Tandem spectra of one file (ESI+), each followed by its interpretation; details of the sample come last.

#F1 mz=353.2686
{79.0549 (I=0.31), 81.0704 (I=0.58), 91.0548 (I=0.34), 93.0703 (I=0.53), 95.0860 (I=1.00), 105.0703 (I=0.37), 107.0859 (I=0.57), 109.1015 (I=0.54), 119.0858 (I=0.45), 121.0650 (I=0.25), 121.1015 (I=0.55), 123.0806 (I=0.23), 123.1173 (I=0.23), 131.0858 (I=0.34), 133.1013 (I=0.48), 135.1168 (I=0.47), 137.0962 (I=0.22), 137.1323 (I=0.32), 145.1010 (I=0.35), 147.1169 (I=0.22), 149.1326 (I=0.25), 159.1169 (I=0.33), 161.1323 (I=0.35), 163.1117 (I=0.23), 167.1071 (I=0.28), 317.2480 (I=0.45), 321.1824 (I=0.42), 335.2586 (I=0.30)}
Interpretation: C21H37O4+; most likely C21H36O4 as [M+H]+. No structure assigned. tR 644 s.
Annotated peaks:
  335.2586 = C21H35O3+ (loss of H2O)
  317.2480 = C21H33O2+ (loss of 2 H2O)
  167.1071 = C10H15O2+
  163.1117 = C11H15O+
  161.1323 = C12H17+
  159.1169 = C12H15+
  149.1326 = C11H17+
  147.1169 = C11H15+
  145.1010 = C11H13+
  137.1323 = C10H17+
  137.0962 = C9H13O+
  135.1168 = C10H15+
  133.1013 = C10H13+
  131.0858 = C10H11+
  123.1173 = C9H15+
  123.0806 = C8H11O+
  121.1015 = C9H13+
  121.0650 = C8H9O+
  119.0858 = C9H11+
  109.1015 = C8H13+
  107.0859 = C8H11+
  105.0703 = C8H9+
  95.0860 = C7H11+
  93.0703 = C7H9+
  91.0548 = C7H7+
  81.0704 = C6H9+
  79.0549 = C6H7+

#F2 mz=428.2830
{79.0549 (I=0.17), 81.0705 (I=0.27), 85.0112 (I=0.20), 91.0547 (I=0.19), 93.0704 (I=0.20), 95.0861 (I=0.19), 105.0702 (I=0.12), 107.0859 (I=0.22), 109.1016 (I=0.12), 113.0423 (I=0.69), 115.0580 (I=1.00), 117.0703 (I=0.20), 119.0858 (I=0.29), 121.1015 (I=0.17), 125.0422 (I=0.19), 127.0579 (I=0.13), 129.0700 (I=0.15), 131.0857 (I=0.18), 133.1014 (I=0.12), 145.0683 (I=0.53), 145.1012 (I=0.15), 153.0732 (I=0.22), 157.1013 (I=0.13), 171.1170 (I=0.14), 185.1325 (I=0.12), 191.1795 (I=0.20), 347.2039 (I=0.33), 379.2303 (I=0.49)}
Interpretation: C23H42NO4S+; most likely C23H38O4S as [M+NH4]+. No structure assigned. tR 656 s.
Annotated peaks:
  379.2303 = C22H35O3S+ (loss of CH7NO)
  347.2039 = C21H31O2S+ (loss of C2H11NO2)
  191.1795 = C14H23+
  185.1325 = C14H17+
  171.1170 = C13H15+
  157.1013 = C12H13+
  153.0732 = C9H13S+
  145.1012 = C11H13+
  145.0683 = C7H13OS+
  133.1014 = C10H13+
  131.0857 = C10H11+
  129.0700 = C10H9+
  127.0579 = C7H11S+
  125.0422 = C7H9S+
  121.1015 = C9H13+
  119.0858 = C9H11+
  117.0703 = C9H9+
  115.0580 = C6H11S+
  113.0423 = C6H9S+
  109.1016 = C8H13+
  107.0859 = C8H11+
  105.0702 = C8H9+
  95.0861 = C7H11+
  93.0704 = C7H9+
  91.0547 = C7H7+
  85.0112 = C4H5S+
  81.0705 = C6H9+
  79.0549 = C6H7+

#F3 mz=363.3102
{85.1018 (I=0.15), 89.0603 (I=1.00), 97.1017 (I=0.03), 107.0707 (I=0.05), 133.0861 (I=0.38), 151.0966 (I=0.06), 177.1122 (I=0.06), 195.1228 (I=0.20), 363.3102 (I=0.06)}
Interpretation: The ion is C20H43O5+. Class: Organooxygen compounds. tR 654 s.
Annotated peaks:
  363.3102 = C20H43O5+ (precursor)
  195.1228 = C8H19O5+
  151.0966 = C6H15O4+
  107.0707 = C4H11O3+
  85.1018 = C6H13+

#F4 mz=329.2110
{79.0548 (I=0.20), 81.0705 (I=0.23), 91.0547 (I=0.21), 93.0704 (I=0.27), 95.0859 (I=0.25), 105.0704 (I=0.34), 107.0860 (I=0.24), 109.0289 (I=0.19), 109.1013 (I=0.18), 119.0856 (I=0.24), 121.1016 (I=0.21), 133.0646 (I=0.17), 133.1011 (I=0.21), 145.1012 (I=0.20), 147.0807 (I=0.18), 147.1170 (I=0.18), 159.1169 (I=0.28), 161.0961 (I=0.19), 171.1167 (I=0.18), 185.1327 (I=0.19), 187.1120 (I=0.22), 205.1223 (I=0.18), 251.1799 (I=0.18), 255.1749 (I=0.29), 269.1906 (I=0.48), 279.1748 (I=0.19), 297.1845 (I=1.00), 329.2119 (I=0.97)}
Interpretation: The ion is C21H29O3+. tR 645 s.
Annotated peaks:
  329.2119 = C21H29O3+ (precursor)
  297.1845 = C20H25O2+ (loss of CH4O)
  279.1748 = C20H23O+ (loss of CH6O2)
  269.1906 = C19H25O+ (loss of C2H4O2)
  255.1749 = C18H23O+ (loss of C3H6O2)
  251.1799 = C19H23+ (loss of C2H6O3)
  205.1223 = C13H17O2+
  187.1120 = C13H15O+
  185.1327 = C14H17+
  171.1167 = C13H15+
  161.0961 = C11H13O+
  159.1169 = C12H15+
  147.1170 = C11H15+
  147.0807 = C10H11O+
  145.1012 = C11H13+
  133.1011 = C10H13+
  133.0646 = C9H9O+
  121.1016 = C9H13+
  119.0856 = C9H11+
  109.1013 = C8H13+
  109.0289 = C6H5O2+
  107.0860 = C8H11+
  105.0704 = C8H9+
  95.0859 = C7H11+
  93.0704 = C7H9+
  91.0547 = C7H7+
  81.0705 = C6H9+
  79.0548 = C6H7+

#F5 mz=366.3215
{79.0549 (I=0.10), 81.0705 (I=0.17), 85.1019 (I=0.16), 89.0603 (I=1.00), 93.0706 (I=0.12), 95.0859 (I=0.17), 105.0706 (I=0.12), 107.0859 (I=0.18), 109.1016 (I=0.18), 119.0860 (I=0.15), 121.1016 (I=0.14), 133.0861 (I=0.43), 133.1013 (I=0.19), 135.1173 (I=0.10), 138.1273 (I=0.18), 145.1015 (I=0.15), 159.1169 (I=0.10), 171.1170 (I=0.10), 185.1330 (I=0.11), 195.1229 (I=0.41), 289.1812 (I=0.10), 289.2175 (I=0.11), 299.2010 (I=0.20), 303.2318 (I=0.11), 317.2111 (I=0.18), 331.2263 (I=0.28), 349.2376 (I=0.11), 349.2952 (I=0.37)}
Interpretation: C19H44NO5+; most likely C19H40O5 as [M+NH4]+. No structure assigned. Class: Organooxygen compounds. tR 641 s.
Annotated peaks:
  349.2952 = C19H41O5+ (loss of NH3)
  195.1229 = C8H19O5+
  159.1169 = C12H15+
  145.1015 = C11H13+
  135.1173 = C10H15+
  133.1013 = C10H13+
  121.1016 = C9H13+
  119.0860 = C9H11+
  109.1016 = C8H13+
  107.0859 = C8H11+
  105.0706 = C8H9+
  95.0859 = C7H11+
  93.0706 = C7H9+
  85.1019 = C6H13+
  81.0705 = C6H9+
  79.0549 = C6H7+

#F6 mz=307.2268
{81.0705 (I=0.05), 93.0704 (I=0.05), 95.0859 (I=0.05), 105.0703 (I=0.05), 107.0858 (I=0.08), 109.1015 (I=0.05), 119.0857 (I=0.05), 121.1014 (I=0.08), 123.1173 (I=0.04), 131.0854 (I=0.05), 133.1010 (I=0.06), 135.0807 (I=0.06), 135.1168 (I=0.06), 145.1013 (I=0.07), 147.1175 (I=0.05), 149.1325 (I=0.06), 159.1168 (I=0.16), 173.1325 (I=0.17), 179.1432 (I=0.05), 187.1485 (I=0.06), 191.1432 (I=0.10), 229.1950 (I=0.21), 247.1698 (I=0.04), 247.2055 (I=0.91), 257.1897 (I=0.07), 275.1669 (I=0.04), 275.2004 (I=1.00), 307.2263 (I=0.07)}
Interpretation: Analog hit: Canangalia H | COC(=O)C=C(C)CCC1C(C)(O)CCC(O)C1(C)C | [M+H-2H2O]+ | delta +58.0419 | +C3H6O. That gives C19H31O3+. The link is tentative. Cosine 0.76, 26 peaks. tR 642 s.
Annotated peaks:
  307.2263 = C19H31O3+ (precursor)
  275.2004 = C18H27O2+ (loss of CH4O)
  257.1897 = C18H25O+ (loss of CH6O2)
  247.2055 = C17H27O+ (loss of C2H4O2)
  191.1432 = C13H19O+
  179.1432 = C12H19O+
  173.1325 = C13H17+
  159.1168 = C12H15+
  147.1175 = C11H15+
  145.1013 = C11H13+
  135.1168 = C10H15+
  133.1010 = C10H13+
  123.1173 = C9H15+
  121.1014 = C9H13+
  119.0857 = C9H11+
  109.1015 = C8H13+
  107.0858 = C8H11+
  105.0703 = C8H9+
  95.0859 = C7H11+
  93.0704 = C7H9+
  81.0705 = C6H9+

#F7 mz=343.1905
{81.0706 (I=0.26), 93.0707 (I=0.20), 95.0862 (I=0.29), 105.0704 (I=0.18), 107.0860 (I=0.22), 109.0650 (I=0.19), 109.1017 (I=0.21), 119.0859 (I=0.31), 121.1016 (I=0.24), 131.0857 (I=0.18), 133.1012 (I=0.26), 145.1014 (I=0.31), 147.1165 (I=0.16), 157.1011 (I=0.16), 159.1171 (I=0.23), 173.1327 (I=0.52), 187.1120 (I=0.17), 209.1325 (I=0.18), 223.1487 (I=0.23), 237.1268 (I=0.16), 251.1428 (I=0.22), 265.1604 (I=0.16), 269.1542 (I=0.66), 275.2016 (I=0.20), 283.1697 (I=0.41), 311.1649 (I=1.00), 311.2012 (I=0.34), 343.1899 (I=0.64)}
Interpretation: The ion is C21H27O4+. tR 635 s.
Annotated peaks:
  343.1899 = C21H27O4+ (precursor)
  311.1649 = C20H23O3+ (loss of CH4O)
  283.1697 = C19H23O2+ (loss of C2H4O2)
  269.1542 = C18H21O2+ (loss of C3H6O2)
  251.1428 = C18H19O+ (loss of C3H8O3)
  223.1487 = C17H19+
  209.1325 = C16H17+
  187.1120 = C13H15O+
  173.1327 = C13H17+
  159.1171 = C12H15+
  157.1011 = C12H13+
  147.1165 = C11H15+
  145.1014 = C11H13+
  133.1012 = C10H13+
  131.0857 = C10H11+
  121.1016 = C9H13+
  119.0859 = C9H11+
  109.1017 = C8H13+
  109.0650 = C7H9O+
  107.0860 = C8H11+
  105.0704 = C8H9+
  95.0862 = C7H11+
  93.0707 = C7H9+
  81.0706 = C6H9+

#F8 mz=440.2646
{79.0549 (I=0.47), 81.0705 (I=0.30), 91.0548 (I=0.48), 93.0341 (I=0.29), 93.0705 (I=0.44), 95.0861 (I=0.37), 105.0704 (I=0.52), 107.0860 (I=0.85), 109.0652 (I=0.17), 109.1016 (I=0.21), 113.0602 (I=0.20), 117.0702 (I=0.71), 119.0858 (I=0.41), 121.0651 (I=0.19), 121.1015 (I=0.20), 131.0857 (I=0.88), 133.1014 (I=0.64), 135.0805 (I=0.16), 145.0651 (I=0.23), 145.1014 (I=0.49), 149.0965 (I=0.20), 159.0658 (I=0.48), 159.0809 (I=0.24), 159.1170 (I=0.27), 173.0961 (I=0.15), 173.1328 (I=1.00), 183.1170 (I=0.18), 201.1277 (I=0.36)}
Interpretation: C23H38NO7+; most likely C23H34O7 as [M+NH4]+. No structure assigned. tR 639 s.
Annotated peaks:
  201.1277 = C14H17O+
  183.1170 = C14H15+
  173.1328 = C13H17+
  173.0961 = C12H13O+
  159.1170 = C12H15+
  159.0809 = C11H11O+
  159.0658 = C7H11O4+
  149.0965 = C10H13O+
  145.1014 = C11H13+
  145.0651 = C10H9O+
  135.0805 = C9H11O+
  133.1014 = C10H13+
  131.0857 = C10H11+
  121.1015 = C9H13+
  121.0651 = C8H9O+
  119.0858 = C9H11+
  117.0702 = C9H9+
  113.0602 = C6H9O2+
  109.1016 = C8H13+
  109.0652 = C7H9O+
  107.0860 = C8H11+
  105.0704 = C8H9+
  95.0861 = C7H11+
  93.0705 = C7H9+
  93.0341 = C6H5O+
  91.0548 = C7H7+
  81.0705 = C6H9+
  79.0549 = C6H7+

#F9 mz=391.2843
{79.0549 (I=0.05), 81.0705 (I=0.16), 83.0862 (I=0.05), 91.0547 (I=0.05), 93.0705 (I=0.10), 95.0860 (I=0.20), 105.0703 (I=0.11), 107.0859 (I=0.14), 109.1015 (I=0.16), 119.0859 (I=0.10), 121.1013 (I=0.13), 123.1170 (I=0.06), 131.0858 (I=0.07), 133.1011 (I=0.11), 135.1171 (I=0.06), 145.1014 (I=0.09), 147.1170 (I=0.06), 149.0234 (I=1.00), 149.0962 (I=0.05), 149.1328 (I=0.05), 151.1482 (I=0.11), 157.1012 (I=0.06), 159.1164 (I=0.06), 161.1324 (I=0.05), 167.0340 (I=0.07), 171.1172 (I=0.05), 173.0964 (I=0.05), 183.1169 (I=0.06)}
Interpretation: The ion is C24H39O4+. tR 648 s.
Annotated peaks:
  183.1169 = C14H15+
  173.0964 = C12H13O+
  171.1172 = C13H15+
  167.0340 = C8H7O4+
  161.1324 = C12H17+
  159.1164 = C12H15+
  157.1012 = C12H13+
  151.1482 = C11H19+
  149.1328 = C11H17+
  149.0962 = C10H13O+
  149.0234 = C8H5O3+
  147.1170 = C11H15+
  145.1014 = C11H13+
  135.1171 = C10H15+
  133.1011 = C10H13+
  131.0858 = C10H11+
  123.1170 = C9H15+
  121.1013 = C9H13+
  119.0859 = C9H11+
  109.1015 = C8H13+
  107.0859 = C8H11+
  105.0703 = C8H9+
  95.0860 = C7H11+
  93.0705 = C7H9+
  91.0547 = C7H7+
  83.0862 = C6H11+
  81.0705 = C6H9+
  79.0549 = C6H7+

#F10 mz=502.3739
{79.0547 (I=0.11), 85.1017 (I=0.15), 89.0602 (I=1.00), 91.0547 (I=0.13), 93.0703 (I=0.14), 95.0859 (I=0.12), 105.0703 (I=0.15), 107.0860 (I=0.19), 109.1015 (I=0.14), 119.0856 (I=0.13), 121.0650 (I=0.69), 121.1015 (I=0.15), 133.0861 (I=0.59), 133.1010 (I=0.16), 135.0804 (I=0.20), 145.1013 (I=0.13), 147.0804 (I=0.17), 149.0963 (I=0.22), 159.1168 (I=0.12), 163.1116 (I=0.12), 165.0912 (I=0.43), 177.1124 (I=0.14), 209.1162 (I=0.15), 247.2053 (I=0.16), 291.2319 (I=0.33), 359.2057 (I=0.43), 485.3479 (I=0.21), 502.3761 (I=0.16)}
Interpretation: The ion is C27H52NO7+. Class: Benzene and substituted derivatives. tR 643 s.
Annotated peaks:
  502.3761 = C27H52NO7+ (precursor)
  485.3479 = C27H49O7+ (loss of NH3)
  359.2057 = C18H31O7+
  247.2053 = C17H27O+
  165.0912 = C10H13O2+
  163.1116 = C11H15O+
  159.1168 = C12H15+
  149.0963 = C10H13O+
  147.0804 = C10H11O+
  145.1013 = C11H13+
  135.0804 = C9H11O+
  133.1010 = C10H13+
  121.1015 = C9H13+
  121.0650 = C8H9O+
  119.0856 = C9H11+
  109.1015 = C8H13+
  107.0860 = C8H11+
  105.0703 = C8H9+
  95.0859 = C7H11+
  93.0703 = C7H9+
  91.0547 = C7H7+
  85.1017 = C6H13+
  79.0547 = C6H7+

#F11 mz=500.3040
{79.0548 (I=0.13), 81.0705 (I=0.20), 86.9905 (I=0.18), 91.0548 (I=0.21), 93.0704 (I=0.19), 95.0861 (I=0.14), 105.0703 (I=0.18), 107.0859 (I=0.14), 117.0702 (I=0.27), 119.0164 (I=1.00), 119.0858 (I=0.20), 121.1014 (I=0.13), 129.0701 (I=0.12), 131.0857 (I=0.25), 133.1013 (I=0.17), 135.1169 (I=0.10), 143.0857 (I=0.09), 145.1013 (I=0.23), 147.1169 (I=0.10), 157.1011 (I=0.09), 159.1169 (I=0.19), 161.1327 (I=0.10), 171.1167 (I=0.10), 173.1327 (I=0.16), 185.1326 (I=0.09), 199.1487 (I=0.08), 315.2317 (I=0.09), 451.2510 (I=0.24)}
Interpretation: C26H46NO6S+; most likely C26H42O6S as [M+NH4]+. No structure assigned. tR 646 s.
Annotated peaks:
  451.2510 = C25H39O5S+ (loss of CH7NO)
  315.2317 = C21H31O2+
  199.1487 = C15H19+
  185.1326 = C14H17+
  173.1327 = C13H17+
  171.1167 = C13H15+
  161.1327 = C12H17+
  159.1169 = C12H15+
  157.1011 = C12H13+
  147.1169 = C11H15+
  145.1013 = C11H13+
  143.0857 = C11H11+
  135.1169 = C10H15+
  133.1013 = C10H13+
  131.0857 = C10H11+
  129.0701 = C10H9+
  121.1014 = C9H13+
  119.0858 = C9H11+
  119.0164 = C4H7O2S+
  117.0702 = C9H9+
  107.0859 = C8H11+
  105.0703 = C8H9+
  95.0861 = C7H11+
  93.0704 = C7H9+
  91.0548 = C7H7+
  86.9905 = C3H3OS+
  81.0705 = C6H9+
  79.0548 = C6H7+

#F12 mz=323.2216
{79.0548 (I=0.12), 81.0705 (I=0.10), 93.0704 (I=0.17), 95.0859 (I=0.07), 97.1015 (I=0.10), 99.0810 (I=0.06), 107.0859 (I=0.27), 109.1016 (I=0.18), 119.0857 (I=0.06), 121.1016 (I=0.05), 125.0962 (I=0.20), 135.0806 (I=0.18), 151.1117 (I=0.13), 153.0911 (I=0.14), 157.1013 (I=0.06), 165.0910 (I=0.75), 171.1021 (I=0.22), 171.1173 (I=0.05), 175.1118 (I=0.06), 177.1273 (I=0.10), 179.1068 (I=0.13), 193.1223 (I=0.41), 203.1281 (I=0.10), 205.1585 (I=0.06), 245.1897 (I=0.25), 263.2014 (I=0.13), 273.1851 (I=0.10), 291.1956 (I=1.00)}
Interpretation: The ion is C19H31O4+. tR 646 s.
Annotated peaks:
  291.1956 = C18H27O3+ (loss of CH4O)
  273.1851 = C18H25O2+ (loss of CH6O2)
  263.2014 = C17H27O2+ (loss of C2H4O2)
  245.1897 = C17H25O+ (loss of C2H6O3)
  205.1585 = C14H21O+
  203.1281 = C10H19O4+
  193.1223 = C12H17O2+
  179.1068 = C11H15O2+
  177.1273 = C12H17O+
  175.1118 = C12H15O+
  171.1173 = C13H15+
  171.1021 = C9H15O3+
  165.0910 = C10H13O2+
  157.1013 = C12H13+
  153.0911 = C9H13O2+
  151.1117 = C10H15O+
  135.0806 = C9H11O+
  125.0962 = C8H13O+
  121.1016 = C9H13+
  119.0857 = C9H11+
  109.1016 = C8H13+
  107.0859 = C8H11+
  99.0810 = C6H11O+
  97.1015 = C7H13+
  95.0859 = C7H11+
  93.0704 = C7H9+
  81.0705 = C6H9+
  79.0548 = C6H7+

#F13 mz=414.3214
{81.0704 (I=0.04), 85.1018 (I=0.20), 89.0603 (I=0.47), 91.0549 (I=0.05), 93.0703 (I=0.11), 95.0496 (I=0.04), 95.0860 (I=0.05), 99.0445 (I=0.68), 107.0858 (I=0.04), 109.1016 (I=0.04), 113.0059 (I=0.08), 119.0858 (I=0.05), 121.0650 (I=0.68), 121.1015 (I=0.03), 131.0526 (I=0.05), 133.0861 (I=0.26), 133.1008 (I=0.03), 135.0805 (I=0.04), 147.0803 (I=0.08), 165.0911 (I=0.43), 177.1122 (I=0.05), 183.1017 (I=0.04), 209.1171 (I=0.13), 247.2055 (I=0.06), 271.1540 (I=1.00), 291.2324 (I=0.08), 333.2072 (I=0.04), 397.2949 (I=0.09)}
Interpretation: C23H44NO5+; most likely C23H40O5 as [M+NH4]+. No structure assigned. tR 643 s.
Annotated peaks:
  397.2949 = C23H41O5+ (loss of NH3)
  271.1540 = C14H23O5+
  209.1171 = C12H17O3+
  183.1017 = C10H15O3+
  165.0911 = C10H13O2+
  147.0803 = C10H11O+
  121.0650 = C8H9O+
  119.0858 = C9H11+
  107.0858 = C8H11+
  99.0445 = C5H7O2+
  95.0860 = C7H11+
  95.0496 = C6H7O+
  93.0703 = C7H9+
  91.0549 = C7H7+
  85.1018 = C6H13+
  81.0704 = C6H9+

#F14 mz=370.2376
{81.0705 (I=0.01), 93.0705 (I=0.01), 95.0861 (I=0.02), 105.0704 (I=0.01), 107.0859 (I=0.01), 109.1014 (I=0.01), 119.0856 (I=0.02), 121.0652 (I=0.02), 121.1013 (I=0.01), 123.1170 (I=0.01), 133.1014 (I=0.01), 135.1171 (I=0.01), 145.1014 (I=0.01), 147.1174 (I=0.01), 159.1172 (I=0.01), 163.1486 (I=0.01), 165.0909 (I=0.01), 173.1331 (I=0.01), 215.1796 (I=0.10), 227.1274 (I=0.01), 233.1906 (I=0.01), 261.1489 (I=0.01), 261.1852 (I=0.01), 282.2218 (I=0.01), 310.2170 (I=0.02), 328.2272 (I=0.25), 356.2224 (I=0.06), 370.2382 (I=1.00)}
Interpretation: The ion is C23H32NO3+. tR 639 s.
Annotated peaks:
  370.2382 = C23H32NO3+ (precursor)
  356.2224 = C22H30NO3+ (loss of CH2)
  328.2272 = C21H30NO2+ (loss of C2H2O)
  310.2170 = C21H28NO+ (loss of C2H4O2)
  282.2218 = C20H28N+ (loss of C3H4O3)
  261.1489 = C16H21O3+
  233.1906 = C16H25O+
  215.1796 = C16H23+
  165.0909 = C10H13O2+
  159.1172 = C12H15+
  145.1014 = C11H13+
  133.1014 = C10H13+
  121.1013 = C9H13+
  121.0652 = C8H9O+
  119.0856 = C9H11+
  109.1014 = C8H13+
  107.0859 = C8H11+
  95.0861 = C7H11+
  93.0705 = C7H9+
  81.0705 = C6H9+

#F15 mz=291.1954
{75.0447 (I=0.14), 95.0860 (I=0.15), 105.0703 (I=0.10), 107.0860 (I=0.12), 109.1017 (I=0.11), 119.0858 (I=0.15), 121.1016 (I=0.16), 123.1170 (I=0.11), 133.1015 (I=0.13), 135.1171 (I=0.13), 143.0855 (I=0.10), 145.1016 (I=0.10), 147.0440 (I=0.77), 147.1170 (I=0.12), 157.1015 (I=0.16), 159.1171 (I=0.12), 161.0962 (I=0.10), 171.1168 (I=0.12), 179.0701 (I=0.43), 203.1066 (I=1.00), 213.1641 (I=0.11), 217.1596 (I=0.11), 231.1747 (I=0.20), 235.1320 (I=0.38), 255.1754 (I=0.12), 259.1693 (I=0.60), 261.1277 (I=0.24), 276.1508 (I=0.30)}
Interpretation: The ion is C18H27O3+. Possibly an in-source product of F12. tR 643 s.
Annotated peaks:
  259.1693 = C17H23O2+ (loss of CH4O)
  255.1754 = C18H23O+ (loss of 2 H2O)
  231.1747 = C16H23O+ (loss of C2H4O2)
  217.1596 = C15H21O+ (loss of C3H6O2)
  213.1641 = C16H21+ (loss of C2H6O3)
  203.1066 = C13H15O2+ (loss of C5H12O)
  179.0701 = C10H11O3+
  171.1168 = C13H15+
  161.0962 = C11H13O+
  159.1171 = C12H15+
  157.1015 = C12H13+
  147.1170 = C11H15+
  147.0440 = C9H7O2+
  145.1016 = C11H13+
  143.0855 = C11H11+
  135.1171 = C10H15+
  133.1015 = C10H13+
  123.1170 = C9H15+
  121.1016 = C9H13+
  119.0858 = C9H11+
  109.1017 = C8H13+
  107.0860 = C8H11+
  105.0703 = C8H9+
  95.0860 = C7H11+
  75.0447 = C3H7O2+

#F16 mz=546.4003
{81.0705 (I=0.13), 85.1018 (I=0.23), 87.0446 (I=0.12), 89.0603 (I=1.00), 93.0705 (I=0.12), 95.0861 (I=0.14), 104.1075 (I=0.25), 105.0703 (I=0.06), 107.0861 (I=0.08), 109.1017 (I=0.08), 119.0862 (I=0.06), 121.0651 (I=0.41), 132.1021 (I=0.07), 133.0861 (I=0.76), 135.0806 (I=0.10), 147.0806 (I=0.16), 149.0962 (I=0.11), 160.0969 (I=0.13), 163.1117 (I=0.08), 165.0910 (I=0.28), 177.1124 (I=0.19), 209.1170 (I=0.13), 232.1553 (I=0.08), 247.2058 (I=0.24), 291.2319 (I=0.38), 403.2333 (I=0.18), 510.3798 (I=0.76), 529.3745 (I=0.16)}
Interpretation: The ion is C29H56NO8+. tR 641 s.
Annotated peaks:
  529.3745 = C29H53O8+ (loss of NH3)
  510.3798 = C29H52NO6+ (loss of 2 H2O)
  403.2333 = C20H35O8+
  291.2319 = C19H31O2+
  247.2058 = C17H27O+
  232.1553 = C11H22NO4+
  209.1170 = C12H17O3+
  165.0910 = C10H13O2+
  163.1117 = C11H15O+
  160.0969 = C7H14NO3+
  149.0962 = C10H13O+
  147.0806 = C10H11O+
  135.0806 = C9H11O+
  121.0651 = C8H9O+
  119.0862 = C9H11+
  109.1017 = C8H13+
  107.0861 = C8H11+
  105.0703 = C8H9+
  95.0861 = C7H11+
  93.0705 = C7H9+
  87.0446 = C4H7O2+
  85.1018 = C6H13+
  81.0705 = C6H9+

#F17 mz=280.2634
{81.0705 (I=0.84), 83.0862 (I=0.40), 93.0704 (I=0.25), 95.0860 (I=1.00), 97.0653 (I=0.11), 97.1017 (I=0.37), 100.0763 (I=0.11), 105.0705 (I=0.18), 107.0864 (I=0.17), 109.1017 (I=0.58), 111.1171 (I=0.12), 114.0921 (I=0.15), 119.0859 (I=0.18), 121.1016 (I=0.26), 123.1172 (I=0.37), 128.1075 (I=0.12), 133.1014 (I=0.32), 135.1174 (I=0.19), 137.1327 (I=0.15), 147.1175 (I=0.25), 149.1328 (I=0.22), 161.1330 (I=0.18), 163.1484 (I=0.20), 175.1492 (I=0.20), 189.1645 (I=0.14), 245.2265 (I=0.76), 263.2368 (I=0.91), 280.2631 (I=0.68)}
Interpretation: The ion is C18H34NO+. Class: Fatty Acyls. tR 655 s.
Annotated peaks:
  280.2631 = C18H34NO+ (precursor)
  263.2368 = C18H31O+ (loss of NH3)
  245.2265 = C18H29+ (loss of H2O + NH3)
  163.1484 = C12H19+
  149.1328 = C11H17+
  147.1175 = C11H15+
  137.1327 = C10H17+
  135.1174 = C10H15+
  133.1014 = C10H13+
  128.1075 = C7H14NO+
  123.1172 = C9H15+
  121.1016 = C9H13+
  119.0859 = C9H11+
  114.0921 = C6H12NO+
  111.1171 = C8H15+
  109.1017 = C8H13+
  107.0864 = C8H11+
  105.0705 = C8H9+
  100.0763 = C5H10NO+
  97.1017 = C7H13+
  97.0653 = C6H9O+
  95.0860 = C7H11+
  93.0704 = C7H9+
  83.0862 = C6H11+
  81.0705 = C6H9+

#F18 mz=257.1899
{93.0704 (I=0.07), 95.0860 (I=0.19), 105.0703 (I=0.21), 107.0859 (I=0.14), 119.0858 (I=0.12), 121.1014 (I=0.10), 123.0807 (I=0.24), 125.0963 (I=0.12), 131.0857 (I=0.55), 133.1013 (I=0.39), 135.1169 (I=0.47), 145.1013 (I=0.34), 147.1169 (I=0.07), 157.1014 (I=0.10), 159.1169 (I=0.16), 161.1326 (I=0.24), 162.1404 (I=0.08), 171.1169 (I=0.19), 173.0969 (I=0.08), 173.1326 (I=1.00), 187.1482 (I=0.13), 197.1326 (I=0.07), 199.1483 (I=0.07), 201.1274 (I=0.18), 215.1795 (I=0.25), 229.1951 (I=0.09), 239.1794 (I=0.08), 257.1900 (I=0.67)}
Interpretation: The ion is C18H25O+. tR 641 s.
Annotated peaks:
  257.1900 = C18H25O+ (precursor)
  239.1794 = C18H23+ (loss of H2O)
  229.1951 = C17H25+ (loss of CO)
  215.1795 = C16H23+ (loss of C2H2O)
  201.1274 = C14H17O+ (loss of C4H8)
  199.1483 = C15H19+ (loss of C3H6O)
  197.1326 = C15H17+ (loss of C3H8O)
  187.1482 = C14H19+ (loss of C4H6O)
  173.1326 = C13H17+ (loss of C5H8O)
  173.0969 = C12H13O+ (loss of C6H12)
  171.1169 = C13H15+ (loss of C5H10O)
  161.1326 = C12H17+ (loss of C6H8O)
  159.1169 = C12H15+ (loss of C6H10O)
  157.1014 = C12H13+
  147.1169 = C11H15+
  145.1013 = C11H13+
  135.1169 = C10H15+
  133.1013 = C10H13+
  131.0857 = C10H11+
  125.0963 = C8H13O+
  123.0807 = C8H11O+
  121.1014 = C9H13+
  119.0858 = C9H11+
  107.0859 = C8H11+
  105.0703 = C8H9+
  95.0860 = C7H11+
  93.0704 = C7H9+

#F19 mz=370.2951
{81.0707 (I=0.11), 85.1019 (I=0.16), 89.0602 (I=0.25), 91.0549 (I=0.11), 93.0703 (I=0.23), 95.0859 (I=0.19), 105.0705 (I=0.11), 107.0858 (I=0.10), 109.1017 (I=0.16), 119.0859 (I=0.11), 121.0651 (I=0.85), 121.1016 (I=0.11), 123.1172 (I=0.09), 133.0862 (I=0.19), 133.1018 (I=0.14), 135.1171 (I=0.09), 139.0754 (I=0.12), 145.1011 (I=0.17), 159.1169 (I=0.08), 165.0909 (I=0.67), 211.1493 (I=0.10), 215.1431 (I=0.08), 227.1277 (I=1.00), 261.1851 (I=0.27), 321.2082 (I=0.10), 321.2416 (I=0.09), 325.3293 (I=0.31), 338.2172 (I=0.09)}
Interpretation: C21H40NO4+; most likely C21H36O4 as [M+NH4]+. No structure assigned. tR 644 s.
Annotated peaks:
  227.1277 = C12H19O4+
  165.0909 = C10H13O2+
  159.1169 = C12H15+
  145.1011 = C11H13+
  139.0754 = C8H11O2+
  135.1171 = C10H15+
  133.1018 = C10H13+
  123.1172 = C9H15+
  121.1016 = C9H13+
  121.0651 = C8H9O+
  119.0859 = C9H11+
  109.1017 = C8H13+
  107.0858 = C8H11+
  105.0705 = C8H9+
  95.0859 = C7H11+
  93.0703 = C7H9+
  91.0549 = C7H7+
  85.1019 = C6H13+
  81.0707 = C6H9+

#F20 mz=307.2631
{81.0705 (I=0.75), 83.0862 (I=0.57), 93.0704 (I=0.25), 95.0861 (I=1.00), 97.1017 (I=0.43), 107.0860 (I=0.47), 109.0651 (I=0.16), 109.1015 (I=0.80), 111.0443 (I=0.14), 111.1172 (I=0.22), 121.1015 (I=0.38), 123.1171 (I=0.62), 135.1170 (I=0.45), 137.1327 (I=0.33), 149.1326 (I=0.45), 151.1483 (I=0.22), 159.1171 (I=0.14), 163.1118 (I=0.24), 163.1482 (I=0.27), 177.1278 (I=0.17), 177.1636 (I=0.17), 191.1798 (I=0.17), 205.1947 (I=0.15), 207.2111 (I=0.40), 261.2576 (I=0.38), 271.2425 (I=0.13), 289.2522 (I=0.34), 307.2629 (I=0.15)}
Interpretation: The ion is C20H35O2+. tR 657 s.
Annotated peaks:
  307.2629 = C20H35O2+ (precursor)
  289.2522 = C20H33O+ (loss of H2O)
  271.2425 = C20H31+ (loss of 2 H2O)
  261.2576 = C19H33+ (loss of CH2O2)
  207.2111 = C15H27+
  205.1947 = C15H25+
  191.1798 = C14H23+
  177.1636 = C13H21+
  177.1278 = C12H17O+
  163.1482 = C12H19+
  163.1118 = C11H15O+
  159.1171 = C12H15+
  151.1483 = C11H19+
  149.1326 = C11H17+
  137.1327 = C10H17+
  135.1170 = C10H15+
  123.1171 = C9H15+
  121.1015 = C9H13+
  111.1172 = C8H15+
  111.0443 = C6H7O2+
  109.1015 = C8H13+
  109.0651 = C7H9O+
  107.0860 = C8H11+
  97.1017 = C7H13+
  95.0861 = C7H11+
  93.0704 = C7H9+
  83.0862 = C6H11+
  81.0705 = C6H9+

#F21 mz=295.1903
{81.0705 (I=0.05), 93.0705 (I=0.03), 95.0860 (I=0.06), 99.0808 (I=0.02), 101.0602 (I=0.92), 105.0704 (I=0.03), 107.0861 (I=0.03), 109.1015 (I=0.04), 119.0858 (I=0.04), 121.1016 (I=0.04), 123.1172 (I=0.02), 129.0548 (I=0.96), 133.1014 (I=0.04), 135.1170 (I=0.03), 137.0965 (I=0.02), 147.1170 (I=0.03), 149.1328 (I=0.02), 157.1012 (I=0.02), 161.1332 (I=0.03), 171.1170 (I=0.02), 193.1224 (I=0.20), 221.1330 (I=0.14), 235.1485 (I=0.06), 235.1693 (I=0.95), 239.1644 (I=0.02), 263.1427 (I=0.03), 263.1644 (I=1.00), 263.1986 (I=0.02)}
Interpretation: C17H27O4+; most likely C17H26O4 as [M+H]+. No structure assigned. tR 642 s.
Annotated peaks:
  263.1644 = C16H23O3+ (loss of CH4O)
  235.1693 = C15H23O2+ (loss of C2H4O2)
  193.1224 = C12H17O2+
  133.1014 = C10H13+
  129.0548 = C6H9O3+
  119.0858 = C9H11+
  109.1015 = C8H13+
  101.0602 = C5H9O2+
  95.0860 = C7H11+
  81.0705 = C6H9+

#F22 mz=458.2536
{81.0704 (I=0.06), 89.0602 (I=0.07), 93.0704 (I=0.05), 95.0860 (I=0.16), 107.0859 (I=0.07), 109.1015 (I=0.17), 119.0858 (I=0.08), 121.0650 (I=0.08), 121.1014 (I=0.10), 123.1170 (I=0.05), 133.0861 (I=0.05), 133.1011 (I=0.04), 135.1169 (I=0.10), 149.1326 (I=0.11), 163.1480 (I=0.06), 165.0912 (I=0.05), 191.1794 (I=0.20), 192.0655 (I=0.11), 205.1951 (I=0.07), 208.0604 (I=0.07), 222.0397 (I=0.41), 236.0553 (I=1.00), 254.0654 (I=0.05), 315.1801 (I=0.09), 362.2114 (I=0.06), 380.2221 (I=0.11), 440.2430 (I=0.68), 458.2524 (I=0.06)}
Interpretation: The ion is C26H36NO6+. tR 645 s.
Annotated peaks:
  458.2524 = C26H36NO6+ (precursor)
  440.2430 = C26H34NO5+ (loss of H2O)
  380.2221 = C24H30NO3+ (loss of C2H6O3)
  362.2114 = C24H28NO2+ (loss of C2H8O4)
  315.1801 = C16H27O6+
  254.0654 = C11H12NO6+
  236.0553 = C11H10NO5+
  222.0397 = C10H8NO5+
  208.0604 = C10H10NO4+
  205.1951 = C15H25+
  192.0655 = C10H10NO3+
  191.1794 = C14H23+
  165.0912 = C10H13O2+
  163.1480 = C12H19+
  149.1326 = C11H17+
  135.1169 = C10H15+
  133.1011 = C10H13+
  123.1170 = C9H15+
  121.1014 = C9H13+
  121.0650 = C8H9O+
  119.0858 = C9H11+
  109.1015 = C8H13+
  107.0859 = C8H11+
  95.0860 = C7H11+
  93.0704 = C7H9+
  81.0704 = C6H9+

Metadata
Source given for the study: environmental samples
MS platform: Q Exactive
Setting: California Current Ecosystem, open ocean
Material: seawater dissolved organic matter
Extract: solid-phase extraction, PPL cartridge
Project: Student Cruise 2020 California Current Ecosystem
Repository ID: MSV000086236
